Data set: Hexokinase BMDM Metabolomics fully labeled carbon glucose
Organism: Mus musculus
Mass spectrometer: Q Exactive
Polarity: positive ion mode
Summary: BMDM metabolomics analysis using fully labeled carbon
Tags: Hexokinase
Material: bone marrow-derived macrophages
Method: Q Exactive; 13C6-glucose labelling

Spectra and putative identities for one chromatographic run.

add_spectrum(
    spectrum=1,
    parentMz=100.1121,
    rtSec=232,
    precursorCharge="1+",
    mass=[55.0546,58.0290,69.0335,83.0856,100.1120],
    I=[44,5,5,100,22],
    ion=["C4H7+ loss of C2H7N","","","C6H11+ loss of NH3","C6H14N+ (precursor)"]
)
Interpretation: Ion formula C6H14N+; adduct and structure open. Likely class: Organonitrogen compounds. Estimated probability 1.00.

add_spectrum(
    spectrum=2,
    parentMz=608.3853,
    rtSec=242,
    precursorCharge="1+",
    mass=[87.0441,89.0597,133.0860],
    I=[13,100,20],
    ion=["C4H7O2+","C4H9O2+ from *CCOCCO","C6H13O3+ from *CCOCCOCCO"]
)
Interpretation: Best structure, with high confidence: HO-PEG13-OH, OCCOCCOCCOCCOCCOCCOCCOCCOCCOCCOCCOCCOCCO (C26H54O14, [M+NH4]+). Likely class: Organooxygen compounds. Estimated probability 0.96.
Structure candidates for C26H54O14 [M+NH4]+, most likely first: HO-PEG13-OH, OCCOCCOCCOCCOCCOCCOCCOCCOCCOCCOCCOCCOCCO (0.96) | other (0.04)

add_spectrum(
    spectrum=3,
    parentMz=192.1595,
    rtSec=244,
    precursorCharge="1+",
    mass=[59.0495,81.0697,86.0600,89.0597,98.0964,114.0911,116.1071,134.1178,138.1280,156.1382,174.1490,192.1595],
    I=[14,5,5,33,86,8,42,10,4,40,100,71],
    ion=["C3H7O+","C6H9+","","","C6H12N+ loss of C3H10O3","C6H12NO+ loss of C3H10O2","C6H14NO+ loss of C3H8O2","","C9H16N+ loss of 3 H2O","C9H18NO+ loss of 2 H2O","C9H20NO2+ loss of H2O","C9H22NO3+ (precursor)"]
)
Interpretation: Putatively Triisopropanolamine (C9H21NO3, [M+H]+): CC(O)CN(CC(C)O)CC(C)O

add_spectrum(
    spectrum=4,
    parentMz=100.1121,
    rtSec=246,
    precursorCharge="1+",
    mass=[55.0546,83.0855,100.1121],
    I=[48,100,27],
    ion=["C4H7+ loss of C2H7N","C6H11+ loss of NH3","C6H14N+ (precursor)"]
)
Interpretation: Ion formula C6H14N+; adduct and structure open. Likely class: Organonitrogen compounds. Estimated probability 1.00.

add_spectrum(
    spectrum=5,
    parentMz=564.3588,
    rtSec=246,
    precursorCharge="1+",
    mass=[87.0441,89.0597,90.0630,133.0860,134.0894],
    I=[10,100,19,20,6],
    ion=["C4H7O2+","C4H9O2+","","C6H13O3+",""]
)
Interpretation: C24H50O13, [M+NH4]+: dodecaethylene glycol or an isomer (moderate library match). OCCOCCOCCOCCOCCOCCOCCOCCOCCOCCOCCOCCO. (Organic oxygen compounds > Organooxygen compounds)

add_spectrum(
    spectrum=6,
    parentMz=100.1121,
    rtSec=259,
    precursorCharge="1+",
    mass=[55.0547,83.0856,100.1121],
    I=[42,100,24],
    ion=["C4H7+ loss of C2H7N","C6H11+ loss of NH3","C6H14N+ (precursor)"]
)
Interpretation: Ion formula C6H14N+; adduct and structure open. Likely class: Organonitrogen compounds. Estimated probability 1.00.

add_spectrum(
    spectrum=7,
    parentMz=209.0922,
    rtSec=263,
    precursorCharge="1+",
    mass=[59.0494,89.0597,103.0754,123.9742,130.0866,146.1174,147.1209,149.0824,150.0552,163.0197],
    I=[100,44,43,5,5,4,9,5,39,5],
    ion=["C3H7O+","C4H9O2+","","","","","","","C8H8NO2+ loss of C2H5NO",""]
)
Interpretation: Formula only (level 4): C10H12N2O3, [M+H]+.

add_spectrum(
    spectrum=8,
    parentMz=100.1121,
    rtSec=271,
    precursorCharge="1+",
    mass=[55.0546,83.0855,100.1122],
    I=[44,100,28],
    ion=["C4H7+ loss of C2H7N","C6H11+ loss of NH3","C6H14N+ (precursor)"]
)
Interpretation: Ion formula C6H14N+; adduct and structure open. Likely class: Organonitrogen compounds. Estimated probability 1.00.

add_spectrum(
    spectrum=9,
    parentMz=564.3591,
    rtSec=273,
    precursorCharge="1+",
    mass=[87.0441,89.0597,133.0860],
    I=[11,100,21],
    ion=["C4H7O2+","C4H9O2+","C6H13O3+"]
)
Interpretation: Level 3: C24H50O13 | [M+NH4]+ | dodecaethylene glycol or isomer | OCCOCCOCCOCCOCCOCCOCCOCCOCCOCCOCCOCCO. Belongs to Organic oxygen compounds > Organooxygen compounds.

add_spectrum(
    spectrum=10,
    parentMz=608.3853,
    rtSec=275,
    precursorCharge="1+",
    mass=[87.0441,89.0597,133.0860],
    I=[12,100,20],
    ion=["C4H7O2+","C4H9O2+ from *CCOCCO","C6H13O3+ from *CCOCCOCCO"]
)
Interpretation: Best structure, with high confidence: HO-PEG13-OH, OCCOCCOCCOCCOCCOCCOCCOCCOCCOCCOCCOCCOCCO (C26H54O14, [M+NH4]+). Likely class: Organooxygen compounds. Estimated probability 0.96.
Structure candidates for C26H54O14 [M+NH4]+, most likely first: HO-PEG13-OH, OCCOCCOCCOCCOCCOCCOCCOCCOCCOCCOCCOCCOCCO (0.96) | other (0.04)

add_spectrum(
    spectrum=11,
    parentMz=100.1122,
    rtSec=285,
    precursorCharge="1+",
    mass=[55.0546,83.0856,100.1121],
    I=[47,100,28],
    ion=["C4H7+ loss of C2H7N","C6H11+ loss of NH3","C6H14N+ (precursor)"]
)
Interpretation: Ion formula C6H14N+; adduct and structure open. Estimated probability 1.00.

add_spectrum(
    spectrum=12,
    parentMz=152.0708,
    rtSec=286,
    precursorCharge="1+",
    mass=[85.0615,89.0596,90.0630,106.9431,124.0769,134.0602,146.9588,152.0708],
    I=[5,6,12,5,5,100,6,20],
    ion=["","","","","","C8H8NO+ loss of H2O","","C8H10NO2+ (precursor)"]
)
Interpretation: Ion formula C8H10NO2+; adduct and structure open. Estimated probability 1.00.
Structure candidates for C8H11NO3 [M+H-H2O]+, most likely first: pyridoxine, Cc1ncc(CO)c(CO)c1O (0.30) | other (0.70)
